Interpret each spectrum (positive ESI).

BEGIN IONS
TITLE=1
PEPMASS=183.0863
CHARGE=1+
69.0338 100 C4H5O+
83.0491 38 C5H7O+
111.0441 27 C6H7O2+ loss of H8O4
85.0285 24 C4H5O2+ loss of C2H10O4
129.0544 20 C6H9O3+ loss of 3 H2O
57.0340 11 C3H5O+
99.0441 10 C5H7O2+ loss of CH8O4
87.0442 9 C4H7O2+ loss of C2H8O4
147.0651 9 C6H11O4+ loss of 2 H2O
83.0448 6
55.0547 5 C4H7+
61.0288 5 C2H5O2+
137.0966 5
109.1010 4
79.9915 4
END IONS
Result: C6H14O6, [M+H]+: Mannitol or an isomer (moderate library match). OCC(O)C(O)C(O)C(O)CO. (Organooxygen compounds). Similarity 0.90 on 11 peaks. RT 0.0 min.

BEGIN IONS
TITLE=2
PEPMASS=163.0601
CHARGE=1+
117.0546 100 C5H9O3+ loss of CH2O2
69.0338 54 C4H5O+ loss of C2H6O4
99.0440 52 C5H7O2+ loss of CH2O2 + H2O
105.0331 42
83.0492 38 C5H7O+ loss of CH4O4
83.0128 34 C4H3O2+ loss of C2H8O3
71.0494 14 C4H7O+ loss of C2H4O4
85.0286 10 C4H5O2+ loss of C2H6O3
57.0340 8 C3H5O+
73.0285 7 C3H5O2+ loss of C3H6O3
120.0366 6
101.0176 6
END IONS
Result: The ion is C6H11O5+. Confidence 0.99. RT 0.0 min.

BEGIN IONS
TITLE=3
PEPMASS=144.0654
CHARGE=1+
85.0285 100 C4H5O2+ loss of C2H5NO
144.0655 90 precursor
99.0441 25 C5H7O2+ loss of CH3NO
60.0448 19 C2H6NO+ loss of C4H4O2
69.0338 18 C4H5O+ loss of C2H5NO2
83.0127 18 C4H3O2+ loss of C2H7NO
71.0494 16 C4H7O+ loss of C2H3NO2
83.0856 15
55.0547 10 C4H7+ loss of C2H3NO3
83.0493 9 C5H7O+ loss of CH3NO2
126.0551 9 C6H8NO2+ loss of H2O
69.0702 8 C5H9+ loss of CHNO3
97.0282 7 C5H5O2+ loss of CH5NO
97.1014 5
57.0340 5 C3H5O+ loss of C3H5NO2
84.0890 4
137.8893 3
END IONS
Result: The ion is C6H10NO3+. Confidence 0.93. RT 0.1 min.

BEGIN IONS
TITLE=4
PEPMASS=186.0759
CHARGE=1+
126.0550 100 C6H8NO2+ loss of C2H4O2
84.0445 57 C4H6NO+
85.0285 36 C4H5O2+
186.0758 22 precursor
114.0550 13 C5H8NO2+ loss of C3H4O2
88.0216 12
60.0448 11 C2H6NO+
83.0857 7 C6H11+
98.0600 6 C5H8NO+ loss of C3H4O3
97.8953 6
102.9153 5
69.0702 5 C5H9+
60.9324 5
END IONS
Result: The ion is C8H12NO4+. Confidence 1.00. RT 0.1 min.
Candidates for C8H13NO5 [M+H-H2O]+, with the chance of each: CC1=NC2C(O1)OC(CO)C(O)C2O, p=0.11 | 2-Acetamidoglucal, CC(=O)NC1=COC(CO)C(O)C1O, p=0.04 | CC(=O)NC1C2OCC(O2)C(O)C1O, p=0.04 | not listed, p=0.81

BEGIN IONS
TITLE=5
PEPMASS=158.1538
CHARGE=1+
158.1539 100 precursor
102.0913 38 C5H12NO+ loss of C4H8
117.9594 13
57.0703 10 C4H9+
135.9700 6
128.9507 5
55.9349 5
146.9613 4
76.9331 4
135.9453 3
94.9434 2
153.9559 2
129.9788 1
125.9609 1
90.9477 1
103.0946 1
115.9639 1
116.1067 1
72.9373 1
74.9377 1
111.9680 1
END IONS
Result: Ion C9H20NO+, likely [M+H]+ of C9H19NO; structure open. Confidence 0.93. RT 2.3 min.

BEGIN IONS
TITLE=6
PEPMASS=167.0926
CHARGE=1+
124.0868 100 C6H10N3+ loss of HNCO
125.0821 69 C5H9N4+ loss of C2H2O
167.0928 20 precursor
125.0710 15 C6H9N2O+ loss of CH2N2
126.0772 11
125.0904 9
150.0660 9 C7H8N3O+ loss of NH3
84.9597 9
126.0662 8 C5H8N3O+ loss of C2H3N
120.0807 7
149.0706 7
59.0607 6 C2H7N2+
109.0757 6 C6H9N2+ loss of CH2N2O
149.0819 6 C7H9N4+ loss of H2O
83.0604 4
142.9671 3
84.0445 3
144.9827 3
97.0758 3
125.1073 3
148.0861 3
67.0295 2
END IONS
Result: The ion is C7H11N4O+. Confidence 0.99. RT 2.6 min.

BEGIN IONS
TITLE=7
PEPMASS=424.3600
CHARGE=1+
89.0598 100
133.0858 54
71.0857 34 C5H11+
57.0703 29 C4H9+
85.1012 23 C6H13+
239.1481 23 C10H23O6+
407.3365 23 C22H47O6+ loss of NH3
177.1122 8
99.1168 4 C7H15+
343.3427 4
64.9154 3
67.0722 2
END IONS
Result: Laureth-5, CCCCCCCCCCCCOCCOCCOCCOCCOCCO or a close isomer (C22H46O6, [M+NH4]+). Class: Organooxygen compounds. Confidence 0.93. RT 2.7 min.
Candidates for C22H46O6 [M+NH4]+, with the chance of each: Laureth-5, CCCCCCCCCCCCOCCOCCOCCOCCOCCO, p=0.34 | CCCCCC(C)CCCCCOCCOCCOCCOCCOCCO, p=0.07 | CCCCCCCCC(C)CCOCCOCCOCCOCCOCCO, p=0.06 | CCCCCCC(C)CCCCOCCOCCOCCOCCOCCO, p=0.03 | not listed, p=0.50

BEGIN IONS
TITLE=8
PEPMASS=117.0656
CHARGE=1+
100.0392 100 C4H6NO2+ loss of NH3
70.0654 80
75.0555 77 C2H7N2O+ loss of C2H2O
60.0448 26 C2H6NO+ loss of C2H3NO
101.0596 18
78.0106 16
56.0499 16 C3H6N+ loss of CH3NO2
57.0451 14 C2H5N2+ loss of C2H4O2
72.0810 12
85.0397 10 C3H5N2O+ loss of CH4O
100.0755 9
76.0395 9 C2H6NO2+ loss of C2H3N
117.0657 8 precursor
58.0292 8 C2H4NO+ loss of C2H5NO
55.0547 8
71.0688 7
59.0608 6 C2H7N2+ loss of C2H2O2
58.0655 5 C3H8N+ loss of CHNO2
59.0733 3
72.0446 2
77.0136 2
71.0606 2
END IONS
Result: Ion C4H9N2O2+, likely [M+H]+ of C4H8N2O2; structure open. Confidence 0.89. RT 2.7 min.
Candidates for C4H8N2O2 [M+H]+, with the chance of each: CC(=O)NNC(C)=O, p=0.11 | N-Acetylglycinamide, CC(=O)NCC(N)=O, p=0.04 | not listed, p=0.85

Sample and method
Acquired on: Q Exactive
Study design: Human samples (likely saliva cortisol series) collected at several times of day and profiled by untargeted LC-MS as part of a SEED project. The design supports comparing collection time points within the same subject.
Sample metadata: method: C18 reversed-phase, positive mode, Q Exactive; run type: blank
Data set: SEED - - part 1 Jan 2018
Accession: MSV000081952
